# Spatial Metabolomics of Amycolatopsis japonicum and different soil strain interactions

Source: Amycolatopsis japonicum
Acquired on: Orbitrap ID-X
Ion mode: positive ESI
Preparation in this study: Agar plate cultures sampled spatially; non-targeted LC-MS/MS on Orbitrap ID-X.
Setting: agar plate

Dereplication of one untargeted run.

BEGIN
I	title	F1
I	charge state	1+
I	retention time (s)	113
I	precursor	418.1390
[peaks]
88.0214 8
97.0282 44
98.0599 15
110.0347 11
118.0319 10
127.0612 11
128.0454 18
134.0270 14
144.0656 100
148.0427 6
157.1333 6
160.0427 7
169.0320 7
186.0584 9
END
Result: C15H24N5O7S+; most likely C15H23N5O7S as [M+H]+. No structure assigned. Estimated probability 0.95.
Candidates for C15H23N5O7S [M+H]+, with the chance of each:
CC(=O)NC(CCSCC1OC(n2cnc(C(N)=O)c2N)C(O)C1O)C(=O)O (in silico), p=0.19
other, p=0.81
Peaks:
88.0214 = C3H6NS+
97.0282 = C5H5O2+
98.0599 = C5H8NO+
110.0347 = C4H4N3O+
118.0319 = C4H8NOS+
127.0612 = C4H7N4O+
128.0454 = C4H6N3O2+
134.0270 = C4H8NO2S+
144.0656 = C6H10NO3+
148.0427 = C5H10NO2S+
157.1333 = C8H17N2O+
160.0427 = C6H10NO2S+
169.0320 = C8H9O2S+
186.0584 = C8H12NO2S+

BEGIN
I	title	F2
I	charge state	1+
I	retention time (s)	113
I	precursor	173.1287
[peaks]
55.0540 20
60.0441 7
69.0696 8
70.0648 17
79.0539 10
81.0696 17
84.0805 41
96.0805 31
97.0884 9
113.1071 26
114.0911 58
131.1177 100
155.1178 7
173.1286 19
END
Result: C8H17N2O2+; most likely C8H16N2O2 as [M+H]+. No structure assigned. Estimated probability 0.96.
Peaks:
55.0540 = C4H7+
60.0441 = C2H6NO+
69.0696 = C5H9+
70.0648 = C4H8N+
79.0539 = C6H7+ loss of C2H10N2O2
81.0696 = C6H9+ loss of C2H8N2O2
84.0805 = C5H10N+ loss of C3H7NO2
96.0805 = C6H10N+ loss of C2H7NO2
113.1071 = C6H13N2+ loss of C2H4O2
114.0911 = C6H12NO+ loss of C2H5NO
131.1177 = C6H15N2O+ loss of C2H2O
155.1178 = C8H15N2O+ loss of H2O
173.1286 = C8H17N2O2+ precursor

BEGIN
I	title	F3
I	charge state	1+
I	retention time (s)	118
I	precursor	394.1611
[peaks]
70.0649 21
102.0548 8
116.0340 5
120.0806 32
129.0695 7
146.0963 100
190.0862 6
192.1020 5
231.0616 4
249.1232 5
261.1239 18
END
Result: Tentative composition C18H24N3O7+. Estimated probability 0.51.
Peaks:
70.0649 = C4H8N+
102.0548 = C4H8NO2+
116.0340 = C4H6NO3+
120.0806 = C8H10N+
129.0695 = C10H9+
146.0963 = C10H12N+
190.0862 = C11H12NO2+
192.1020 = C11H14NO2+
231.0616 = C8H11N2O6+
249.1232 = C13H17N2O3+
261.1239 = C14H17N2O3+

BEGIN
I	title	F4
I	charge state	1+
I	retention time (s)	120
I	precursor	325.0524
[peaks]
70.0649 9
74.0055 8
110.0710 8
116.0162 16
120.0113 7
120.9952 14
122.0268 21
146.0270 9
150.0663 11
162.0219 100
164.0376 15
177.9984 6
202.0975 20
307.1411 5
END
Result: C10H17N2O6S2+; most likely C10H16N2O6S2 as [M+H]+. No structure assigned. Class: Carboxylic acids and derivatives. Estimated probability 0.98.
Candidates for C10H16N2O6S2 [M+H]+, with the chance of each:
N,N'-Diacetyl-L-cystine, CC(=O)NC(CSSCC(NC(C)=O)C(=O)O)C(=O)O, p=0.15
other, p=0.85
Peaks:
70.0649 = C4H8N+
74.0055 = C2H4NS+
116.0162 = C4H6NOS+
120.0113 = C3H6NO2S+
120.9952 = C3H5O3S+
122.0268 = C3H8NO2S+
146.0270 = C5H8NO2S+
162.0219 = C5H8NO3S+
164.0376 = C5H10NO3S+
177.9984 = C5H8NO2S2+

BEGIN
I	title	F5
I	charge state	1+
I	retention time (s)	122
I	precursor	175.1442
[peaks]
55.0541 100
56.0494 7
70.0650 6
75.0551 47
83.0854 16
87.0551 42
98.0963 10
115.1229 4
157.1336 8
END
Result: Ion formula C8H19N2O2+; adduct and structure open. Estimated probability 1.00.
Peaks:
55.0541 = C4H7+
56.0494 = C3H6N+
70.0650 = C4H8N+
75.0551 = C2H7N2O+
83.0854 = C6H11+ loss of C2H8N2O2
87.0551 = C3H7N2O+ loss of C5H12O
98.0963 = C6H12N+ loss of C2H7NO2
115.1229 = C6H15N2+ loss of C2H4O2
157.1336 = C8H17N2O+ loss of H2O

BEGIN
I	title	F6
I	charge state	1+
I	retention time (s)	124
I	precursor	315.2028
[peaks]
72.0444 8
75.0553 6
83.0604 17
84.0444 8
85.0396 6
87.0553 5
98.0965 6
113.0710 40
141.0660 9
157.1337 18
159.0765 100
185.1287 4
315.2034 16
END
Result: Ion formula C14H27N4O4+; adduct and structure open. Class: Carboxylic acids and derivatives. Estimated probability 0.96.
Peaks:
72.0444 = C3H6NO+
75.0553 = C2H7N2O+
83.0604 = C4H7N2+
84.0444 = C4H6NO+
85.0396 = C3H5N2O+
87.0553 = C3H7N2O+
98.0965 = C6H12N+
113.0710 = C5H9N2O+
141.0660 = C6H9N2O2+
157.1337 = C8H17N2O+
159.0765 = C6H11N2O3+
185.1287 = C9H17N2O2+
315.2034 = C14H27N4O4+ precursor

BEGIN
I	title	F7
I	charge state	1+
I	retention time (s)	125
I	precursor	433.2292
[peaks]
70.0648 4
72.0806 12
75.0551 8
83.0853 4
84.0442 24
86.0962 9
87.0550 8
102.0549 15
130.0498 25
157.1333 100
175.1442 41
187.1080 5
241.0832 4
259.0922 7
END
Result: C18H33N4O8+; most likely C18H32N4O8 as [M+H]+. No structure assigned. Class: Carboxylic acids and derivatives. Estimated probability 0.95.
Peaks:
70.0648 = C4H8N+
72.0806 = C4H10N+
75.0551 = C2H7N2O+
83.0853 = C6H11+
84.0442 = C4H6NO+
86.0962 = C5H12N+
87.0550 = C3H7N2O+
102.0549 = C4H8NO2+
130.0498 = C5H8NO3+
157.1333 = C8H17N2O+
175.1442 = C8H19N2O2+
187.1080 = C8H15N2O3+
259.0922 = C10H15N2O6+

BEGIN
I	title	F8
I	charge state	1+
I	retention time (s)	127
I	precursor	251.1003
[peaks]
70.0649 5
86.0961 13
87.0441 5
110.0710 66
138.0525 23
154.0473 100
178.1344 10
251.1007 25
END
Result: C10H16N2NaO4+; most likely C10H16N2O4 as [M+Na]+. No structure assigned. Class: Carboxylic acids and derivatives. Estimated probability 0.98.
Candidates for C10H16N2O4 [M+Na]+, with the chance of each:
1-[(2S)-2-acetamidopropanoyl]pyrrolidine-2-carboxylic acid, CC(=O)NC(C)C(=O)N1CCCC1C(=O)O, p=0.11
Hydroxyprolyl-Proline, O=C(O)C1CCCN1C(=O)C1CC(O)CN1, p=0.05
other, p=0.84
Peaks:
70.0649 = C4H8N+
86.0961 = C5H12N+
87.0441 = C4H7O2+
138.0525 = C5H9NNaO2+
154.0473 = C5H9NNaO3+ loss of C5H7NO
251.1007 = C10H16N2NaO4+ precursor

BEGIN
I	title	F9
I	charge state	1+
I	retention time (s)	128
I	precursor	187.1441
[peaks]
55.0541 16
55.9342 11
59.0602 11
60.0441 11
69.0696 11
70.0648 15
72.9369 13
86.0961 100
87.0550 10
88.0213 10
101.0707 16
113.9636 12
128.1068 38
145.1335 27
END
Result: Ion formula C9H19N2O2+; adduct and structure open. Possibly formed in the source. Estimated probability 0.99.
Peaks:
55.0541 = C4H7+
59.0602 = C2H7N2+
60.0441 = C2H6NO+
69.0696 = C5H9+
70.0648 = C4H8N+
86.0961 = C5H12N+
87.0550 = C3H7N2O+
101.0707 = C4H9N2O+ loss of C5H10O
128.1068 = C7H14NO+ loss of C2H5NO
145.1335 = C7H17N2O+ loss of C2H2O

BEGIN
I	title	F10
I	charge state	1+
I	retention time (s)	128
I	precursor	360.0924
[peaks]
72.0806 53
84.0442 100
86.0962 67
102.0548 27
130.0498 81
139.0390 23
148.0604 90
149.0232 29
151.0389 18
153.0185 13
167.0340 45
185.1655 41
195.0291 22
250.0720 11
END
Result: Precursor ion composition C14H18NO10+; no structure assigned.
Peaks:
72.0806 = C4H10N+
84.0442 = C4H6NO+
86.0962 = C5H12N+
102.0548 = C4H8NO2+
130.0498 = C5H8NO3+
139.0390 = C7H7O3+
148.0604 = C5H10NO4+
149.0232 = C8H5O3+
151.0389 = C8H7O3+
153.0185 = C7H5O4+
167.0340 = C8H7O4+
195.0291 = C9H7O5+

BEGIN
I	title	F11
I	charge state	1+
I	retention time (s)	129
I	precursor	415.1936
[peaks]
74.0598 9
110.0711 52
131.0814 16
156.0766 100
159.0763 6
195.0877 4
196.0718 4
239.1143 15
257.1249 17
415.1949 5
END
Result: C16H27N6O7+; most likely C16H26N6O7 as [M+H]+. No structure assigned. Class: Polypeptides. Estimated probability 1.00.
Candidates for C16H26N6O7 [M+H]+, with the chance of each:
CC(NC(=O)C(N)CO)C(=O)NC(C(=O)NC(Cc1cnc[nH]1)C(=O)O)C(C)O (in silico), p=0.16
other, p=0.84
Peaks:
74.0598 = C3H8NO+
110.0711 = C5H8N3+
131.0814 = C5H11N2O2+
156.0766 = C6H10N3O2+
159.0763 = C6H11N2O3+
195.0877 = C8H11N4O2+
196.0718 = C8H10N3O3+
239.1143 = C10H15N4O3+
257.1249 = C10H17N4O4+
415.1949 = C16H27N6O7+ precursor

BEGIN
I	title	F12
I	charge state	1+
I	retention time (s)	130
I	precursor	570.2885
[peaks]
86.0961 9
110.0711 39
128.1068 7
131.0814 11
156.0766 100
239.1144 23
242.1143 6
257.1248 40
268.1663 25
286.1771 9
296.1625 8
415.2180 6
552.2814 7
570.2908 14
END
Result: C24H40N7O9+; most likely C24H39N7O9 as [M+H]+. No structure assigned. Class: Polypeptides. Estimated probability 0.99.
Peaks:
86.0961 = C5H12N+
110.0711 = C5H8N3+
128.1068 = C7H14NO+
131.0814 = C5H11N2O2+
156.0766 = C6H10N3O2+
239.1144 = C10H15N4O3+
257.1248 = C10H17N4O4+
286.1771 = C14H20N7+
415.2180 = C18H31N4O7+
570.2908 = C24H40N7O9+ precursor

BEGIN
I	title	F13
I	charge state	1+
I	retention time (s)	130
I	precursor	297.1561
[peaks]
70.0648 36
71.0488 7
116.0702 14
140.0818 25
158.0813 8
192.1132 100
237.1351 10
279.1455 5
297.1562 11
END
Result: C13H21N4O4+; most likely C13H20N4O4 as [M+H]+. No structure assigned. Class: Carboxylic acids and derivatives. Estimated probability 0.93.
Candidates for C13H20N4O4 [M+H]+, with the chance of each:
CC(=O)NC(CCCNc1nc(C)c(O)c(C)n1)C(=O)O (in silico), p=0.12
CC(=O)NC(CCCNc1nc(C)cc(CO)n1)C(=O)O (in silico), p=0.08
other, p=0.80
Peaks:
70.0648 = C4H8N+
71.0488 = C4H7O+
116.0702 = C5H10NO2+
140.0818 = C6H10N3O+
158.0813 = C7H12NO3+
192.1132 = C10H14N3O+
237.1351 = C11H17N4O2+ loss of C2H4O2
279.1455 = C13H19N4O3+ loss of H2O
297.1562 = C13H21N4O4+ precursor

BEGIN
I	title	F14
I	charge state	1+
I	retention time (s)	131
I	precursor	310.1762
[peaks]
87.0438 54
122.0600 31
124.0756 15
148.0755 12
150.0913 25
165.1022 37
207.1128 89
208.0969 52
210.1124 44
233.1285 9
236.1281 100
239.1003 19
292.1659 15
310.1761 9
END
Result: C15H24N3O4+; most likely C15H23N3O4 as [M+H]+. No structure assigned. Estimated probability 0.80.
Peaks:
87.0438 = C4H7O2+
122.0600 = C7H8NO+
124.0756 = C7H10NO+
148.0755 = C9H10NO+
150.0913 = C9H12NO+
165.1022 = C9H13N2O+
207.1128 = C11H15N2O2+
208.0969 = C11H14NO3+
210.1124 = C11H16NO3+
233.1285 = C13H17N2O2+ loss of C2H7NO2
236.1281 = C13H18NO3+ loss of C2H6N2O
292.1659 = C15H22N3O3+ loss of H2O
310.1761 = C15H24N3O4+ precursor

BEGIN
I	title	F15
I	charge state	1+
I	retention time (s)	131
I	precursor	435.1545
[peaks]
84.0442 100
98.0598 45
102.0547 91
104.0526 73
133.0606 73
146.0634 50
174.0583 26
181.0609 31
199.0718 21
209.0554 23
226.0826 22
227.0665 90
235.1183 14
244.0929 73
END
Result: C16H27N4O8S+; most likely C16H26N4O8S as [M+H]+. No structure assigned. Estimated probability 1.00.
Candidates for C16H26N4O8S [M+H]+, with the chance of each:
CSCCC(NC(C)=O)C(=O)NC(CCC(=O)O)C(=O)NC(CC(N)=O)C(=O)O (in silico), p=0.18
other, p=0.82
Peaks:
84.0442 = C4H6NO+
98.0598 = C5H8NO+
102.0547 = C4H8NO2+
104.0526 = C4H10NS+
133.0606 = C4H9N2O3+
146.0634 = C6H12NOS+
174.0583 = C7H12NO2S+
181.0609 = C8H9N2O3+
199.0718 = C8H11N2O4+
209.0554 = C9H9N2O4+
226.0826 = C9H12N3O4+
227.0665 = C9H11N2O5+
244.0929 = C9H14N3O5+

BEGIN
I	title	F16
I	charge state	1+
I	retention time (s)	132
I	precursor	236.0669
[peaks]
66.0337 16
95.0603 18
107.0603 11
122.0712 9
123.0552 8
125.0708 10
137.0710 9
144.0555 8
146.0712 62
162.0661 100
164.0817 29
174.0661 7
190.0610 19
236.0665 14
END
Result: C10H10N3O4+; most likely C10H9N3O4 as [M+H]+. No structure assigned. Estimated probability 0.98.
Peaks:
66.0337 = C4H4N+
95.0603 = C5H7N2+
107.0603 = C6H7N2+
122.0712 = C6H8N3+
123.0552 = C6H7N2O+
137.0710 = C7H9N2O+ loss of C3HNO3
144.0555 = C8H6N3+ loss of C2H4O4
146.0712 = C8H8N3+ loss of C2H2O4
162.0661 = C8H8N3O+ loss of C2H2O3
164.0817 = C8H10N3O+ loss of C2O3
174.0661 = C9H8N3O+ loss of CH2O3
190.0610 = C9H8N3O2+ loss of CH2O2
236.0665 = C10H10N3O4+ precursor

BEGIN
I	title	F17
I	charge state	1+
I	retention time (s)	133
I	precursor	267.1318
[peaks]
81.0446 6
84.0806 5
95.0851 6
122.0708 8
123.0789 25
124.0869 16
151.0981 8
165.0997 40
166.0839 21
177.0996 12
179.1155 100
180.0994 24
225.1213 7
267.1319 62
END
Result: C11H20N2NaO4+; most likely C11H20N2O4 as [M+Na]+. No structure assigned. Class: Carboxylic acids and derivatives. Estimated probability 0.97.
Candidates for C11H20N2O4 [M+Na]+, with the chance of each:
CC(=O)NCCCCCC(NC(C)=O)C(=O)O (in silico), p=0.08
CC(=O)NC(CCCCN(C)C(C)=O)C(=O)O (in silico), p=0.07
other, p=0.85
Peaks:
81.0446 = C4H5N2+
84.0806 = C5H10N+
95.0851 = C7H11+
123.0789 = C6H12NaO+
165.0997 = C7H14N2NaO+
166.0839 = C7H13NNaO2+
177.0996 = C8H14N2NaO+ loss of C3H6O3
179.1155 = C8H16N2NaO+ loss of C3H4O3
180.0994 = C8H15NNaO2+ loss of C3H5NO2
225.1213 = C9H18N2NaO3+ loss of C2H2O
267.1319 = C11H20N2NaO4+ precursor

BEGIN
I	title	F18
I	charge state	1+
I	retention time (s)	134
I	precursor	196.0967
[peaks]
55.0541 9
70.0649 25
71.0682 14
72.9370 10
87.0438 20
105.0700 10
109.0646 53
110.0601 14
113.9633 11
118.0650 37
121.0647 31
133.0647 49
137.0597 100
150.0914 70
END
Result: [M+H]+ of C10H13NO3. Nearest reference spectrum 2-amino-3-(4-methoxyphenyl)propanoic acid, COc1ccc(CC(N)C(=O)O)cc1; the fit is partial, so an isomer is as likely. Compound class: Organic acids and derivatives > Carboxylic acids and derivatives.
Peaks:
105.0700 = C8H9+ loss of C2H5NO3
109.0646 = C7H9O+ loss of C3H5NO2
118.0650 = C8H8N+ loss of C2H6O3
121.0647 = C8H9O+ loss of C2H5NO2
133.0647 = C9H9O+ loss of CH5NO2
137.0597 = C8H9O2+ loss of C2H5NO
150.0914 = C9H12NO+ loss of CH2O2

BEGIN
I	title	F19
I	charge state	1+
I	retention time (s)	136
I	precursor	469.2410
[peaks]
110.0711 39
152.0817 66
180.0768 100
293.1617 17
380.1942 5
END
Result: C20H33N6O7+; most likely C20H32N6O7 as [M+H]+. No structure assigned. Class: Polypeptides. Estimated probability 0.99.
Candidates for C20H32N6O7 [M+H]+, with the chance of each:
CC(=O)NC(Cc1cnc[nH]1)C(=O)NC(CC(C)C)C(=O)NC(CO)C(=O)NC(C)C(=O)O (in silico), p=0.12
other, p=0.88
Peaks:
110.0711 = C5H8N3+
152.0817 = C7H10N3O+
180.0768 = C8H10N3O2+
293.1617 = C16H23NO4+•

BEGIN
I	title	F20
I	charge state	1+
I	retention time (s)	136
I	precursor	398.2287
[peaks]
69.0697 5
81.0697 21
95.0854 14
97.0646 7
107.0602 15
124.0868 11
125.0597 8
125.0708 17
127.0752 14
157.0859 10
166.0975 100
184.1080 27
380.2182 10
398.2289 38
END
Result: C19H32N3O6+; most likely C19H31N3O6 as [M+H]+. No structure assigned. Estimated probability 0.95.
Peaks:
69.0697 = C5H9+
81.0697 = C6H9+
95.0854 = C7H11+
97.0646 = C6H9O+
107.0602 = C6H7N2+
124.0868 = C6H10N3+
125.0597 = C7H9O2+
125.0708 = C6H9N2O+
127.0752 = C7H11O2+
157.0859 = C8H13O3+
166.0975 = C8H12N3O+
184.1080 = C8H14N3O2+
380.2182 = C19H30N3O5+ loss of H2O
398.2289 = C19H32N3O6+ precursor

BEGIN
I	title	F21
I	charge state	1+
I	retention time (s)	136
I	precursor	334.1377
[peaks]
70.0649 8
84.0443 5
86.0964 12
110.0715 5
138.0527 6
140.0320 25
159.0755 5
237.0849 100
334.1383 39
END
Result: C14H21N3NaO5+; most likely C14H21N3O5 as [M+Na]+. No structure assigned. Class: Polypeptides. Estimated probability 0.97.
Candidates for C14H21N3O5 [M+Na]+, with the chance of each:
CC(=O)NCC(=O)N1CCCC1C(=O)N1CCCC1C(=O)O (in silico), p=0.15
CC(NC=O)C(=O)N1CCCC1C(=O)N1CCCC1C(=O)O (in silico), p=0.04
other, p=0.81
Peaks:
70.0649 = C4H8N+
84.0443 = C4H6NO+
86.0964 = C5H12N+
110.0715 = C5H8N3+
138.0527 = C5H9NNaO2+
140.0320 = C4H7NNaO3+
159.0755 = C6H11N2O3+
237.0849 = C9H14N2NaO4+ loss of C5H7NO
334.1383 = C14H21N3NaO5+ precursor

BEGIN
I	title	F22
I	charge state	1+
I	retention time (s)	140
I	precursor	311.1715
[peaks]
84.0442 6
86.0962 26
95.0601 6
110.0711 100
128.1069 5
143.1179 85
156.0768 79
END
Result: C14H23N4O4+; most likely C14H22N4O4 as [M+H]+. No structure assigned. Class: Carboxylic acids and derivatives. Estimated probability 0.95.
Peaks:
84.0442 = C4H6NO+
86.0962 = C5H12N+
95.0601 = C5H7N2+
110.0711 = C5H8N3+
128.1069 = C7H14NO+
143.1179 = C7H15N2O+
156.0768 = C6H10N3O2+

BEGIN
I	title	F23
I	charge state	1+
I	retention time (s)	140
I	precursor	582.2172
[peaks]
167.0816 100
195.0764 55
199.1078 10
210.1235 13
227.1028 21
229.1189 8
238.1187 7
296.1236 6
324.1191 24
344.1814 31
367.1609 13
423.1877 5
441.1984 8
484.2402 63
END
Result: C21H37N5O12P+; most likely C21H36N5O12P as [M+H]+. No structure assigned. Estimated probability 0.93.
Peaks:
167.0816 = C8H11N2O2+
195.0764 = C9H11N2O3+
199.1078 = C9H15N2O3+
210.1235 = C10H16N3O2+
227.1028 = C10H15N2O4+
238.1187 = C11H16N3O3+
296.1236 = C13H18N3O5+
344.1814 = C15H26N3O6+
484.2402 = C21H34N5O8+ loss of H3PO4

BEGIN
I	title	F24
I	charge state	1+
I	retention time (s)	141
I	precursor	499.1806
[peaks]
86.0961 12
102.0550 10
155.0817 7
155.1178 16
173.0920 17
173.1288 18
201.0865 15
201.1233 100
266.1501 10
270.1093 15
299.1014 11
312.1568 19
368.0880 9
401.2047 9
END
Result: C17H32N4O11P+; most likely C17H31N4O11P as [M+H]+. No structure assigned. Estimated probability 0.98.
Peaks:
86.0961 = C5H12N+
102.0550 = C4H8NO2+
155.0817 = C7H11N2O2+
155.1178 = C8H15N2O+
173.0920 = C7H13N2O3+
173.1288 = C8H17N2O2+
201.0865 = C8H13N2O4+
201.1233 = C9H17N2O3+
266.1501 = C13H20N3O3+
270.1093 = C9H21NO6P+
299.1014 = C16H15N2O4+
312.1568 = C12H27NO6P+

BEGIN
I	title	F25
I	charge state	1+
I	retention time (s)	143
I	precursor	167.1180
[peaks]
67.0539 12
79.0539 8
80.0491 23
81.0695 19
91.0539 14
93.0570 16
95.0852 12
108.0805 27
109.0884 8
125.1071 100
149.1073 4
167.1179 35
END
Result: Ion formula C9H15N2O+; adduct and structure open. Estimated probability 1.00.
Peaks:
67.0539 = C5H7+
79.0539 = C6H7+ loss of C3H8N2O
80.0491 = C5H6N+ loss of C4H9NO
81.0695 = C6H9+ loss of C3H6N2O
91.0539 = C7H7+ loss of C2H8N2O
93.0570 = C6H7N+•
95.0852 = C7H11+ loss of C2H4N2O
108.0805 = C7H10N+ loss of C2H5NO
125.1071 = C7H13N2+ loss of C2H2O
149.1073 = C9H13N2+ loss of H2O
167.1179 = C9H15N2O+ precursor

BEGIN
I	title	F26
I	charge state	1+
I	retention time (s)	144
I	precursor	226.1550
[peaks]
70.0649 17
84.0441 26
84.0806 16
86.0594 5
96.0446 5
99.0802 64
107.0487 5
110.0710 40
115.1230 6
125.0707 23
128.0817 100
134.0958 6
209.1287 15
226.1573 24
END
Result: Tentative composition C11H20N3O2+. Estimated probability 0.84.
Peaks:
70.0649 = C4H8N+
84.0441 = C4H6NO+
84.0806 = C5H10N+
86.0594 = C4H8NO+
96.0446 = C5H6NO+
99.0802 = C6H11O+
107.0487 = C7H7O+
110.0710 = C5H8N3+
115.1230 = C6H15N2+
125.0707 = C6H9N2O+
128.0817 = C5H10N3O+ loss of C6H10O
134.0958 = C9H12N+ loss of C2H8N2O2
209.1287 = C11H17N2O2+ loss of NH3
226.1573 = C11H20N3O2+ precursor

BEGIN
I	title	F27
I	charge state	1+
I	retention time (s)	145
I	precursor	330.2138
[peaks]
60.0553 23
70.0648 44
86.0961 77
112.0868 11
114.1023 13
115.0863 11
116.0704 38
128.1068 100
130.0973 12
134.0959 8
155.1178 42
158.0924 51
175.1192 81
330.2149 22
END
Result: C14H28N5O4+; most likely C14H27N5O4 as [M+H]+. No structure assigned. Estimated probability 0.98.
Peaks:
70.0648 = C4H8N+
86.0961 = C5H12N+
112.0868 = C5H10N3+
114.1023 = C5H12N3+
115.0863 = C5H11N2O+
116.0704 = C5H10NO2+
128.1068 = C7H14NO+
130.0973 = C5H12N3O+
134.0959 = C9H12N+
155.1178 = C8H15N2O+
158.0924 = C6H12N3O2+
175.1192 = C6H15N4O2+
330.2149 = C14H28N5O4+ precursor

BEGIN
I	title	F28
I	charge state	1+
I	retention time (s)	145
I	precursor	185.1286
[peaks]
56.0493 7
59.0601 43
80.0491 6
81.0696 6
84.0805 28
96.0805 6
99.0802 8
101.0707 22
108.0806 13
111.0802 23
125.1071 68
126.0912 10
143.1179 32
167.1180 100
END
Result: Ion formula C9H17N2O2+; adduct and structure open. Estimated probability 1.00.
Peaks:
56.0493 = C3H6N+
59.0601 = C2H7N2+
80.0491 = C5H6N+
81.0696 = C6H9+
84.0805 = C5H10N+
96.0805 = C6H10N+ loss of C3H7NO2
99.0802 = C6H11O+ loss of C3H6N2O
101.0707 = C4H9N2O+ loss of C5H8O
108.0806 = C7H10N+ loss of C2H7NO2
111.0802 = C7H11O+ loss of C2H6N2O
125.1071 = C7H13N2+ loss of C2H4O2
126.0912 = C7H12NO+ loss of C2H5NO
143.1179 = C7H15N2O+ loss of C2H2O
167.1180 = C9H15N2O+ loss of H2O

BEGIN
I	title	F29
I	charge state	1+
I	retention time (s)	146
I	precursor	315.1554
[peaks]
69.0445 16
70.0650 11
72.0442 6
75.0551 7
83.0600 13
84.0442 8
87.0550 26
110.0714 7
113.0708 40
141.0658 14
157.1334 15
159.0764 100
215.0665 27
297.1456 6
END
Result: Ion formula C14H23N2O6+; adduct and structure open. Class: Carboxylic acids and derivatives. Estimated probability 0.97.
Peaks:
69.0445 = C3H5N2+
70.0650 = C4H8N+
72.0442 = C3H6NO+
75.0551 = C2H7N2O+
83.0600 = C4H7N2+
84.0442 = C4H6NO+
87.0550 = C3H7N2O+
113.0708 = C5H9N2O+
141.0658 = C6H9N2O2+
157.1334 = C8H17N2O+
159.0764 = C6H11N2O3+
215.0665 = C8H11N2O5+

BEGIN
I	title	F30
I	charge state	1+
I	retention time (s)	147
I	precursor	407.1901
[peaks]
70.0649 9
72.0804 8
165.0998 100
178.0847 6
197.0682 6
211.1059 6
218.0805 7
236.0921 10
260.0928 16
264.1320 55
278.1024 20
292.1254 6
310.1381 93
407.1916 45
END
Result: C17H28N4NaO6+; most likely C17H28N4O6 as [M+Na]+. No structure assigned. Class: Carboxylic acids and derivatives. Estimated probability 0.98.
Candidates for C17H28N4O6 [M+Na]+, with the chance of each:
CC(=O)NCCCCC(NC(=O)CNC(C)=O)C(=O)N1CCCC1C(=O)O (in silico), p=0.10
CC(=O)NCCCCC(NC(=O)C(C)NC=O)C(=O)N1CCCC1C(=O)O (in silico), p=0.03
other, p=0.87
Peaks:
70.0649 = C4H8N+
72.0804 = C4H10N+
165.0998 = C7H14N2NaO+
197.0682 = C10H10N2NaO+
211.1059 = C8H16N2NaO3+
218.0805 = C12H12NO3+
236.0921 = C12H14NO4+
264.1320 = C11H19N3NaO3+
278.1024 = C14H16NO5+
292.1254 = C12H19N3NaO4+
407.1916 = C17H28N4NaO6+ precursor
